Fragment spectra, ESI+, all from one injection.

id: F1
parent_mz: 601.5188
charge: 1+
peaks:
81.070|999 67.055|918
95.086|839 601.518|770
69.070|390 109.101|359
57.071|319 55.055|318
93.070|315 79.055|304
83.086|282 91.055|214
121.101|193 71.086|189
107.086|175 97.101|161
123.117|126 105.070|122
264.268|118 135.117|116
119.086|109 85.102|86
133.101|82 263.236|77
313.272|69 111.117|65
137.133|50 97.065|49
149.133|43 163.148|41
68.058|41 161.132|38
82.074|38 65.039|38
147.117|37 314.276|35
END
Ion C39H69O4+, likely [M+H-H2O]+ of C39H70O5; structure open. Observed at 283 s.
Peak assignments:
  601.518 = C39H69O4+ (precursor)
  163.148 = C12H19+
  149.133 = C11H17+
  137.133 = C10H17+
  135.117 = C10H15+
  133.101 = C10H13+
  123.117 = C9H15+
  121.101 = C9H13+
  119.086 = C9H11+
  111.117 = C8H15+
  109.101 = C8H13+
  107.086 = C8H11+
  105.070 = C8H9+
  97.101 = C7H13+
  97.065 = C6H9O+
  95.086 = C7H11+
  93.070 = C7H9+
  91.055 = C7H7+
  85.102 = C6H13+
  83.086 = C6H11+
  81.070 = C6H9+
  79.055 = C6H7+
  71.086 = C5H11+
  69.070 = C5H9+
  67.055 = C5H7+
  57.071 = C4H9+
  55.055 = C4H7+

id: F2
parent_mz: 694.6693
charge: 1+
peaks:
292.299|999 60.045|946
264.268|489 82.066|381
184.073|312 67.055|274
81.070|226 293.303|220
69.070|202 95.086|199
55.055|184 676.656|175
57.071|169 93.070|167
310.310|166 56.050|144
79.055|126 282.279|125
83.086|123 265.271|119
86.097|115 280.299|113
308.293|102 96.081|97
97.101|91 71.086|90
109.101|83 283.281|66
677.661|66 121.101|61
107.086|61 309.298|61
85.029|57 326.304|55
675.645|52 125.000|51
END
Ion C44H88NO4+; neutral C44H87NO4, RDBE 2; structure open. Observed at 284 s.
Peak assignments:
  326.304 = C20H40NO2+
  310.310 = C20H40NO+
  292.299 = C20H38N+
  282.279 = C18H36NO+
  280.299 = C19H38N+
  264.268 = C18H34N+
  121.101 = C9H13+
  109.101 = C8H13+
  107.086 = C8H11+
  97.101 = C7H13+
  96.081 = C6H10N+
  95.086 = C7H11+
  93.070 = C7H9+
  86.097 = C5H12N+
  85.029 = C4H5O2+
  83.086 = C6H11+
  82.066 = C5H8N+
  81.070 = C6H9+
  79.055 = C6H7+
  71.086 = C5H11+
  69.070 = C5H9+
  67.055 = C5H7+
  60.045 = C2H6NO+
  57.071 = C4H9+
  56.050 = C3H6N+
  55.055 = C4H7+

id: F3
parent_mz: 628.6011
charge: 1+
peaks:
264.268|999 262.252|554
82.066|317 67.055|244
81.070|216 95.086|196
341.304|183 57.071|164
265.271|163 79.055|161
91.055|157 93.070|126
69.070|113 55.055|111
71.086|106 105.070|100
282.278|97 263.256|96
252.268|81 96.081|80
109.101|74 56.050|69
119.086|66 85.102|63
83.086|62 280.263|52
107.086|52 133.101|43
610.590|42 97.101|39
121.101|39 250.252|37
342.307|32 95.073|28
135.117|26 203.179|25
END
Cer 42:3;O2, C42H79NO3, [M+H-H2O]+; ceramide by its class-specific fragments. Only the total of carbons and double bonds is known. Observed at 293 s.
Peak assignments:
  282.278 = C18H36NO+
  280.263 = C18H34NO+
  264.268 = C18H34N+
  262.252 = C18H32N+
  252.268 = C17H34N+
  133.101 = C10H13+
  119.086 = C9H11+
  109.101 = C8H13+
  107.086 = C8H11+
  105.070 = C8H9+
  96.081 = C6H10N+
  95.086 = C7H11+
  93.070 = C7H9+
  91.055 = C7H7+
  85.102 = C6H13+
  83.086 = C6H11+
  82.066 = C5H8N+
  81.070 = C6H9+
  79.055 = C6H7+
  71.086 = C5H11+
  69.070 = C5H9+
  67.055 = C5H7+
  57.071 = C4H9+
  56.050 = C3H6N+
  55.055 = C4H7+

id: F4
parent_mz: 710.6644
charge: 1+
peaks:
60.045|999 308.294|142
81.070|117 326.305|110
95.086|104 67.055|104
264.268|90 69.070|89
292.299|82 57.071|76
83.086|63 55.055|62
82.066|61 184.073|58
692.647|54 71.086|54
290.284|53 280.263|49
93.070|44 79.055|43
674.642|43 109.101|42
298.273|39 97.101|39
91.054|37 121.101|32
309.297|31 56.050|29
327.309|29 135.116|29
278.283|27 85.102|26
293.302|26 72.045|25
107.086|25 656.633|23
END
The ion is C44H88NO5+. Observed at 294 s.
Peak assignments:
  326.305 = C20H40NO2+
  308.294 = C20H38NO+
  292.299 = C20H38N+
  290.284 = C20H36N+
  280.263 = C18H34NO+
  264.268 = C18H34N+
  109.101 = C8H13+
  95.086 = C7H11+
  93.070 = C7H9+
  83.086 = C6H11+
  82.066 = C5H8N+
  81.070 = C6H9+
  79.055 = C6H7+
  71.086 = C5H11+
  69.070 = C5H9+
  67.055 = C5H7+
  60.045 = C2H6NO+
  57.071 = C4H9+
  55.055 = C4H7+

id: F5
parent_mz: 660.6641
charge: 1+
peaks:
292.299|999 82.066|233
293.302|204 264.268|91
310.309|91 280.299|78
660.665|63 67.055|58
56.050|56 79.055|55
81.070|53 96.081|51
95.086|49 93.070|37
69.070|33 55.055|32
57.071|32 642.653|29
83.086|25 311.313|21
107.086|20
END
The ion is C44H86NO2+. Class: Sphingolipids. Observed at 294 s.
Peak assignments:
  660.665 = C44H86NO2+ (precursor)
  310.309 = C20H40NO+
  292.299 = C20H38N+
  280.299 = C19H38N+
  264.268 = C18H34N+
  96.081 = C6H10N+
  95.086 = C7H11+
  82.066 = C5H8N+
  81.070 = C6H9+
  79.055 = C6H7+
  67.055 = C5H7+
  56.050 = C3H6N+

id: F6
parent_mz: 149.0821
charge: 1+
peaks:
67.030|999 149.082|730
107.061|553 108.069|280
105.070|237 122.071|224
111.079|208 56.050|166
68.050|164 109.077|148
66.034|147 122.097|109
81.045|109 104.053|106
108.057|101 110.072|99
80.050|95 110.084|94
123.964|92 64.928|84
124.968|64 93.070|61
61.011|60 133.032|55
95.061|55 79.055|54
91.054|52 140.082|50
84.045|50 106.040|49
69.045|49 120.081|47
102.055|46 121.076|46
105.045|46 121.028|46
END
The ion is C7H9N4+. Observed at 299 s.
Peak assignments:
  149.082 = C7H9N4+ (precursor)
  122.071 = C6H8N3+ (loss of HCN)
  110.072 = C5H8N3+ (loss of C2HN)
  109.077 = C6H9N2+ (loss of CN2)
  108.069 = C6H8N2+•
  108.057 = C5H6N3+ (loss of C2H3N)
  107.061 = C6H7N2+ (loss of CH2N2)
  106.040 = C5H4N3+ (loss of C2H5N)
  105.045 = C6H5N2+ (loss of CH4N2)
  95.061 = C5H7N2+ (loss of C2H2N2)
  81.045 = C4H5N2+ (loss of C3H4N2)
  80.050 = C5H6N+ (loss of C2H3N3)
  69.045 = C3H5N2+ (loss of C4H4N2)
  68.050 = C4H6N+ (loss of C3H3N3)
  67.030 = C3H3N2+ (loss of C4H6N2)
  66.034 = C4H4N+ (loss of C3H5N3)
  56.050 = C3H6N+ (loss of C4H3N3)

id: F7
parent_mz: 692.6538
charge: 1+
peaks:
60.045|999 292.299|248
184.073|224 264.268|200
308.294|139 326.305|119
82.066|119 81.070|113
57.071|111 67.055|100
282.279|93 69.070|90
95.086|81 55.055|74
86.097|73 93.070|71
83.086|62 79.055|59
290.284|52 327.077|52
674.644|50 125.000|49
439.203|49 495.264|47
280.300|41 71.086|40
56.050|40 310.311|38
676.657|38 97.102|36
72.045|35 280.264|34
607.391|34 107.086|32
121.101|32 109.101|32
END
Tentative composition C44H86NO4+. Another ion of the same compound would help confirm this. Observed at 304 s.
Peak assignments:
  674.644 = C44H84NO3+ (loss of H2O)
  326.305 = C20H40NO2+
  308.294 = C20H38NO+
  292.299 = C20H38N+
  290.284 = C20H36N+
  282.279 = C18H36NO+
  280.300 = C19H38N+
  264.268 = C18H34N+
  184.073 = C9H12O4+•
  95.086 = C7H11+
  93.070 = C7H9+
  86.097 = C5H12N+
  83.086 = C6H11+
  82.066 = C5H8N+
  81.070 = C6H9+
  79.055 = C6H7+
  71.086 = C5H11+
  69.070 = C5H9+
  67.055 = C5H7+
  60.045 = C2H6NO+
  57.071 = C4H9+
  55.055 = C4H7+

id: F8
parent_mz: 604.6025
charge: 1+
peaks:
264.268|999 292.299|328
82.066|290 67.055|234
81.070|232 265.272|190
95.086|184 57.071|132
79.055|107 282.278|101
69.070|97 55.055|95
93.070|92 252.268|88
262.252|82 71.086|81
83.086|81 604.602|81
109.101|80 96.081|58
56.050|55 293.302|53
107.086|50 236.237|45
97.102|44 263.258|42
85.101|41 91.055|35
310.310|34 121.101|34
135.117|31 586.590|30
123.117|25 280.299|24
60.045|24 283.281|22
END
Fragments are those of a ceramide. Mass fits Cer 40:1;O2, C40H79NO3, as [M+H-H2O]+. Sum composition; the individual chains are not resolved. Observed at 312 s.
Peak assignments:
  604.602 = C40H78NO2+ (precursor)
  292.299 = C20H38N+
  282.278 = C18H36NO+
  264.268 = C18H34N+
  262.252 = C18H32N+
  252.268 = C17H34N+
  236.237 = C16H30N+
  109.101 = C8H13+
  107.086 = C8H11+
  97.102 = C7H13+
  96.081 = C6H10N+
  95.086 = C7H11+
  93.070 = C7H9+
  85.101 = C6H13+
  83.086 = C6H11+
  82.066 = C5H8N+
  81.070 = C6H9+
  79.055 = C6H7+
  71.086 = C5H11+
  69.070 = C5H9+
  67.055 = C5H7+
  57.071 = C4H9+
  56.050 = C3H6N+
  55.055 = C4H7+

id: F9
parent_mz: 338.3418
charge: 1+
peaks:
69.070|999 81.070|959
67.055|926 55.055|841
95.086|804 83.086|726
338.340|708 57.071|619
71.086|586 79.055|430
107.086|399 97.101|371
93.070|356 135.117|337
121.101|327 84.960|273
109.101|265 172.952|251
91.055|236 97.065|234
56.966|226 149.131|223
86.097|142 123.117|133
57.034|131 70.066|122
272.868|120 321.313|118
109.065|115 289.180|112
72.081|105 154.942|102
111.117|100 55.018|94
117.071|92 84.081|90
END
[M+H]+ of FA 22:1 amide, C22H43NO. Observed at 356 s.
Peak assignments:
  338.340 = C22H44NO+ (precursor)
  135.117 = C10H15+
  123.117 = C9H15+
  121.101 = C9H13+
  111.117 = C8H15+
  109.101 = C8H13+
  109.065 = C7H9O+
  107.086 = C8H11+
  97.101 = C7H13+
  97.065 = C6H9O+
  95.086 = C7H11+
  93.070 = C7H9+
  91.055 = C7H7+
  86.097 = C5H12N+
  84.081 = C5H10N+
  83.086 = C6H11+
  81.070 = C6H9+
  79.055 = C6H7+
  72.081 = C4H10N+
  71.086 = C5H11+
  70.066 = C4H8N+
  69.070 = C5H9+
  67.055 = C5H7+
  57.071 = C4H9+
  57.034 = C3H5O+
  55.055 = C4H7+
  55.018 = C3H3O+

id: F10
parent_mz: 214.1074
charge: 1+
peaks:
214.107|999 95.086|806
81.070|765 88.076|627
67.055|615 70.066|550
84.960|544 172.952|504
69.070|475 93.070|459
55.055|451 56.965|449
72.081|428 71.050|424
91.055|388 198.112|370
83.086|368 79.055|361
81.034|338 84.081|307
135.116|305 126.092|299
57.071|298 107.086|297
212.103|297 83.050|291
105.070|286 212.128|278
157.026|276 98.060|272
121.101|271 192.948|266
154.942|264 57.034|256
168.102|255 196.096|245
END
Tentative composition C10H16NO4+. Observed at 424 s.
Peak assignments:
  168.102 = C9H14NO2+ (loss of CH2O2)
  121.101 = C9H13+ (loss of CH3NO4)
  107.086 = C8H11+ (loss of C2H5NO4)
  105.070 = C8H9+ (loss of C2H7NO4)
  95.086 = C7H11+ (loss of C3H5NO4)
  93.070 = C7H9+ (loss of C3H7NO4)
  91.055 = C7H7+ (loss of C3H9NO4)
  83.086 = C6H11+ (loss of C4H5NO4)
  83.050 = C5H7O+ (loss of C5H9NO3)
  81.070 = C6H9+ (loss of C4H7NO4)
  81.034 = C5H5O+ (loss of C5H11NO3)
  79.055 = C6H7+ (loss of C4H9NO4)
  71.050 = C4H7O+ (loss of C6H9NO3)
  69.070 = C5H9+ (loss of C5H7NO4)
  67.055 = C5H7+ (loss of C5H9NO4)
  57.071 = C4H9+ (loss of C6H7NO4)
  57.034 = C3H5O+ (loss of C7H11NO3)
  55.055 = C4H7+ (loss of C6H9NO4)

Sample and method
Species: Mus musculus
Instrument: Q Exactive Plus
Strain: C3H/HeJ
Health: acute Chagas disease
Time: 17 days after infection
Material: oesophagus
Treatment: infected, benznidazole
Method: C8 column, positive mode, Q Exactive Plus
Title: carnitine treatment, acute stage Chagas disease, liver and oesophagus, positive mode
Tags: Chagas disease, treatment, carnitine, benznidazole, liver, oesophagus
